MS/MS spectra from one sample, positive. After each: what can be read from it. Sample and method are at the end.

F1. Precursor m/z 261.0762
215.069:999[C13H11O3+ (CH2O2 lost)] 243.064:952[C14H11O4+ (H2O lost)] 261.075:384[C14H13O5+ (precursor)] 201.054:240[C12H9O3+ (C2H4O2 lost)] 173.059:191[C11H9O2+ (C3H4O3 lost)] 197.059:165[C13H9O2+ (CH2O2 + H2O lost)] 187.074:113[C12H11O2+ (C2H2O3 lost)] 188.070:72 225.054:65[C14H9O3+ (2 H2O lost)] 145.065:62[C10H9O+]
-> Composition C14H13O5+; not identified further. It comes off at 24.3 min.

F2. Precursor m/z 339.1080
243.064:999[C14H11O4+ (C2H8O4 lost)] 215.069:451[C13H11O3+] 261.075:263[C14H13O5+ (C2H6O3 lost)] 201.054:107[C12H9O3+] 173.059:43[C11H9O2+]
-> Composition C16H19O8+; not identified further. It comes off at 24.3 min.

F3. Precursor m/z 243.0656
243.064:999[C14H11O4+ (precursor)] 215.069:701[C13H11O3+ (CO lost)] 215.118:84 172.086:80 216.077:73 187.123:72 197.059:66[C13H9O2+ (CH2O2 lost)] 173.059:64[C11H9O2+ (C3H2O2 lost)] 225.055:50[C14H9O3+ (H2O lost)] 96.002:38
-> Composition C14H11O4+; not identified further. It comes off at 24.3 min.
Ranked candidates for C14H10O4 [M+H]+: Moracin M, Oc1cc(O)cc(-c2cc3ccc(O)cc3o2)c1: 0.25; piceatannolquinone, O=C1C=CC(C=Cc2cc(O)cc(O)c2)=CC1=O: 0.06; CC1=CC(=O)C=C(C2=CC(=O)C=C(C)C2=O)C1=O: 0.04; not listed: 0.65

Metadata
Sample origin: Streptomyces coelicolor
MS platform: Diones UltiMate 3000
Preparation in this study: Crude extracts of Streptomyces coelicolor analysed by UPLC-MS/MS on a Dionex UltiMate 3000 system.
Dataset: Streptomyces data August 2019
Accession: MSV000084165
